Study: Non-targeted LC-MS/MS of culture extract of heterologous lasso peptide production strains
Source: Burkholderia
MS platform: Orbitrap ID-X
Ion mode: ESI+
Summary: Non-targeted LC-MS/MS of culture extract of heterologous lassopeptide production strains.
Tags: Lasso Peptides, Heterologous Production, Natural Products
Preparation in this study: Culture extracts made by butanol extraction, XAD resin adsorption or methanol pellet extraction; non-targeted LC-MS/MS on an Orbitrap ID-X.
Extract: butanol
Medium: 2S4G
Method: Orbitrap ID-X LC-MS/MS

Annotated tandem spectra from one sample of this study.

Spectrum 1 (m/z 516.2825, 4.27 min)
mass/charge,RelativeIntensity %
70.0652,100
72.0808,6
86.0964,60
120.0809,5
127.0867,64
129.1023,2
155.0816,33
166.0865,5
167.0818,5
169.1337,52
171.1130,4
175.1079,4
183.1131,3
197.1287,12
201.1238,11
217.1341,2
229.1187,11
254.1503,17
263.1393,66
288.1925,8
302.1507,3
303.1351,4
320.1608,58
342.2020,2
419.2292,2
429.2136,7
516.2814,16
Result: C26H38N5O6+; most likely C26H37N5O6 as [M+H]+. No structure assigned. Class: Polypeptides. (p = 1.00).
Chance of each structure for C26H37N5O6 [M+H]+: CC(C)C(NC(=O)C1CCCN1)C(=O)NCC(=O)N1CCCC1C(=O)NC(Cc1ccccc1)C(=O)O (in silico) (17%) | something else (83%)

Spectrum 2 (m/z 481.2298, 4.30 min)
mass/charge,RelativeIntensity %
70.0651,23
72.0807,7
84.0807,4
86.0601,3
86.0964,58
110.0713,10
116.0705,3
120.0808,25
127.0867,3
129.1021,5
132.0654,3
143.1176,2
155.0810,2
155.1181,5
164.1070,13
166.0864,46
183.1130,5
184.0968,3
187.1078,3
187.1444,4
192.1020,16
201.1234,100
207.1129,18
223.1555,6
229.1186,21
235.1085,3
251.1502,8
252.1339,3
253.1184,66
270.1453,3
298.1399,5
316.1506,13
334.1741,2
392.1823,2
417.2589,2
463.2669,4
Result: C22H33N4O8+; most likely C22H32N4O8 as [M+H]+. No structure assigned. (p = 0.96).
Chance of each structure for C22H32N4O8 [M+H]+: CC(C)CC(NC(=O)C(N)CC(=O)O)C(=O)NC(CO)C(=O)NC(Cc1ccccc1)C(=O)O (in silico) (8%) | CCC(C)C(NC(=O)C(N)CC(=O)O)C(=O)NC(CO)C(=O)NC(Cc1ccccc1)C(=O)O (in silico) (6%) | something else (86%)

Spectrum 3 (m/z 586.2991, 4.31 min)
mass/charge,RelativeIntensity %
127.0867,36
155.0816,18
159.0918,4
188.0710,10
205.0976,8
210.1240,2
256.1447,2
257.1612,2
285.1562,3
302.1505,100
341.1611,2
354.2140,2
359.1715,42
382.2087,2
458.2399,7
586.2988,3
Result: C28H40N7O7+; most likely C28H39N7O7 as [M+H]+. No structure assigned. (p = 0.98)

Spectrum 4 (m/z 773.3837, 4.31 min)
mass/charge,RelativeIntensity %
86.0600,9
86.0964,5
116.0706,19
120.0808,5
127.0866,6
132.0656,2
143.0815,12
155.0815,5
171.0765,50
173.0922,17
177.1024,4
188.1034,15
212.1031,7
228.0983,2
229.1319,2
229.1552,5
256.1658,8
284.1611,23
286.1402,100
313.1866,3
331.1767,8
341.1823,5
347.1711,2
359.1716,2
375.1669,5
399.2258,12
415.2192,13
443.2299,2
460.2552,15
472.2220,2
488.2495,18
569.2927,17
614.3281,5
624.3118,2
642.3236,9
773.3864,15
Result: C36H53N8O11+; most likely C36H52N8O11 as [M+H]+. No structure assigned. Class: Carboxylic acids and derivatives. (p = 0.90)

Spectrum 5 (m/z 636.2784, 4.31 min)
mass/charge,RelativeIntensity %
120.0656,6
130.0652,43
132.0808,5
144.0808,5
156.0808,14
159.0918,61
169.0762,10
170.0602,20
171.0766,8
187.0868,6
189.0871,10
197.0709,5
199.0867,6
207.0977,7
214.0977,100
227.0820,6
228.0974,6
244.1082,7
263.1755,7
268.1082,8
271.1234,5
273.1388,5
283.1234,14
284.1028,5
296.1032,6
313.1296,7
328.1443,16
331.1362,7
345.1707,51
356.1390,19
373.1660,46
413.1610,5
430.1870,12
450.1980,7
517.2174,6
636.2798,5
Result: C31H38N7O8+; most likely C31H37N7O8 as [M+H]+. No structure assigned. Class: Polypeptides. (p = 1.00).
Chance of each structure for C31H37N7O8 [M+H]+: CC(O)C(NC(=O)C(CO)NC(=O)CNC(=O)C(Cc1c[nH]c2ccccc12)NC(=O)C(N)Cc1c[nH]c2ccccc12)C(=O)O (in silico) (19%) | something else (81%)

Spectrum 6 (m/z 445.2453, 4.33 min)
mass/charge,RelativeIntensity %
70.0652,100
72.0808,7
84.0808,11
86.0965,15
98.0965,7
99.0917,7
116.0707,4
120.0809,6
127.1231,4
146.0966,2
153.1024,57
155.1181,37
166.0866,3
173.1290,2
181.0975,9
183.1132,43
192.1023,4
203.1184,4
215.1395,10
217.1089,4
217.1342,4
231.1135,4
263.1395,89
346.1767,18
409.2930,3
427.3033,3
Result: Ion formula C23H33N4O5+; adduct and structure open. (p = 0.97)

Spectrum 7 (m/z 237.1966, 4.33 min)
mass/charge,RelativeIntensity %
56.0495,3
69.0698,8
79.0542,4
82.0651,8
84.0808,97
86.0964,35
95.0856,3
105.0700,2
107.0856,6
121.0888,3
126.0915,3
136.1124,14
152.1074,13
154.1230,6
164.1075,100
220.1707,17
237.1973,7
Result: C14H25N2O+; most likely C14H24N2O as [M+H]+. No structure assigned. (p = 0.87)

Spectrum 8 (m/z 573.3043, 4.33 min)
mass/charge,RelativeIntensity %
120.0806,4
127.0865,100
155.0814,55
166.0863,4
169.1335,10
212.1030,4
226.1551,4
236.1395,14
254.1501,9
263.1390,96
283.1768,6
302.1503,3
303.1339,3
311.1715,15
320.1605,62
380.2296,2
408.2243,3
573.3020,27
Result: C28H41N6O7+; most likely C28H40N6O7 as [M+H]+. No structure assigned. Class: Polypeptides. (p = 1.00).
Chance of each structure for C28H40N6O7 [M+H]+: CC(C)C(NC(=O)C1CCCN1C(=O)CN)C(=O)NCC(=O)N1CCCC1C(=O)NC(Cc1ccccc1)C(=O)O (in silico) (21%) | something else (79%)

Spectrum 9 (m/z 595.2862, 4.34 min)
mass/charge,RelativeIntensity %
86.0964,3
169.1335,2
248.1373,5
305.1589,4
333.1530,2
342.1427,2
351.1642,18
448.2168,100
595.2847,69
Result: C28H40N6NaO7+; most likely C28H40N6O7 as [M+Na]+. No structure assigned. Class: Polypeptides. (p = 0.99).
Chance of each structure for C28H40N6O7 [M+Na]+: CC(C)C(NC(=O)C1CCCN1C(=O)CN)C(=O)NCC(=O)N1CCCC1C(=O)NC(Cc1ccccc1)C(=O)O (in silico) (20%) | something else (80%)

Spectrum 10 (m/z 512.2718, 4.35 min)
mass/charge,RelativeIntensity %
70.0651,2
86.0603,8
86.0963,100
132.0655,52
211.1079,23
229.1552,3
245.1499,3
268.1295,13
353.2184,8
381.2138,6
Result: C23H38N5O8+; most likely C23H37N5O8 as [M+H]+. No structure assigned. (p = 0.97)

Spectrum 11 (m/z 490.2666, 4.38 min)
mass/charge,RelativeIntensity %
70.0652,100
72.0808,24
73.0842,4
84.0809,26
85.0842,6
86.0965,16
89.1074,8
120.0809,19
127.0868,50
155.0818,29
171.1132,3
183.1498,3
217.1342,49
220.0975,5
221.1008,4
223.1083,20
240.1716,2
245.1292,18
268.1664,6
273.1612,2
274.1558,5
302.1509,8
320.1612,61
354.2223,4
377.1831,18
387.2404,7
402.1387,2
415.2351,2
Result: C24H36N5O6+; most likely C24H35N5O6 as [M+H]+. No structure assigned. (p = 1.00)

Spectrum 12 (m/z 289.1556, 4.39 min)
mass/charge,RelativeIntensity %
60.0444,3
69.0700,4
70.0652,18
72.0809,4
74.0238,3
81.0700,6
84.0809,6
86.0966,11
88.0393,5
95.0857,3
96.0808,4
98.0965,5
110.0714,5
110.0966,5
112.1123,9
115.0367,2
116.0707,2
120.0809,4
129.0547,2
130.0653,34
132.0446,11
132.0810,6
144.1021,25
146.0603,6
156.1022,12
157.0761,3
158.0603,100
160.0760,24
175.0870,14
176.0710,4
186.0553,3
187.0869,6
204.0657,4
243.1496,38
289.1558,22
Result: C16H21N2O3+; most likely C16H20N2O3 as [M+H]+. No structure assigned. (p = 0.80)

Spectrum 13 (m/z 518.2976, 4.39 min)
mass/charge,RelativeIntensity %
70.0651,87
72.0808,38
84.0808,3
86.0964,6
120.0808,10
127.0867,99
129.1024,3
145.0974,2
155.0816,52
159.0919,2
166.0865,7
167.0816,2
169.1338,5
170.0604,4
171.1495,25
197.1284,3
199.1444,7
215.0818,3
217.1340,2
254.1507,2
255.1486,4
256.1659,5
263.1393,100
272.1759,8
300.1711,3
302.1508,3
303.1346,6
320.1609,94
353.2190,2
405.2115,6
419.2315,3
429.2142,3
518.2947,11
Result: C26H40N5O6+; most likely C26H39N5O6 as [M+H]+. No structure assigned. Class: Polypeptides. (p = 0.99).
Chance of each structure for C26H39N5O6 [M+H]+: CC(C)C(N)C(=O)NC(C(=O)NCC(=O)N1CCCC1C(=O)NC(Cc1ccccc1)C(=O)O)C(C)C (in silico) (18%) | something else (82%)

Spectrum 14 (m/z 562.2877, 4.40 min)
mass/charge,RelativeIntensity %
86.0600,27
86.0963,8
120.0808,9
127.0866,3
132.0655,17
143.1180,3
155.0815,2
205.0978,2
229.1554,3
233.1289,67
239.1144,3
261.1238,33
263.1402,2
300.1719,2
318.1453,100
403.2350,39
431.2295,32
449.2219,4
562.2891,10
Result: C27H40N5O8+; most likely C27H39N5O8 as [M+H]+. No structure assigned. Class: Polypeptides. (p = 1.00)

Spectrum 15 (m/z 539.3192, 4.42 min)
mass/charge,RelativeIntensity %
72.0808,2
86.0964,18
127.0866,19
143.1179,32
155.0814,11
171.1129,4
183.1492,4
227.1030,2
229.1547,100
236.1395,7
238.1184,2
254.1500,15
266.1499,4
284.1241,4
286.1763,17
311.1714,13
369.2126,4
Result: C25H43N6O7+; most likely C25H42N6O7 as [M+H]+. No structure assigned. (p = 0.98)

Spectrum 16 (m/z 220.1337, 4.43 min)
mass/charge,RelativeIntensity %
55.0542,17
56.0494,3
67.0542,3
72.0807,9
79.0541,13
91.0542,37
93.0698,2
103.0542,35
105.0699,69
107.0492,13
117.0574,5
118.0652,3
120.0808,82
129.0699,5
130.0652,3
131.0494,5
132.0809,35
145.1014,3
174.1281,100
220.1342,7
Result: Level 3: related to the [M+H]+ ion of 3-methyl-2-(1-oxo-2,3-dihydro-1H-isoindol-2-yl)butanoic acid, CC(C)C(C(=O)O)N1Cc2ccccc2C1=O, with +H2 -O (-13.9793 Da). That gives C13H17NO2 ([M+H]+). The formula is firmer than the structure.

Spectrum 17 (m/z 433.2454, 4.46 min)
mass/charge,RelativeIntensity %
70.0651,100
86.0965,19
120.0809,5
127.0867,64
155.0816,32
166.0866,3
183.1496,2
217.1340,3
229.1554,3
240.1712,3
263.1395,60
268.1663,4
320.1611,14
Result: C22H33N4O5+; most likely C22H32N4O5 as [M+H]+. No structure assigned. Class: Polypeptides. (p = 0.99)

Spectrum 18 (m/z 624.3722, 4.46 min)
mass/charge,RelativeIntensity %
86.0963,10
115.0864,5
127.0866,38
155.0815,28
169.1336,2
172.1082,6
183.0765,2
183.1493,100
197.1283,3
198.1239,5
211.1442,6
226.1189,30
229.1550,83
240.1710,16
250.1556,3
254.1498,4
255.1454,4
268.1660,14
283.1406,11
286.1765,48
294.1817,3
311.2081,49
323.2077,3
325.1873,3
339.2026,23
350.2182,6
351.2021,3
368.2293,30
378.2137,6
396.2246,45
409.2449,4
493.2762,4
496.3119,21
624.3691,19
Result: C29H50N7O8+; most likely C29H49N7O8 as [M+H]+. No structure assigned. Class: Polypeptides. (p = 0.99)
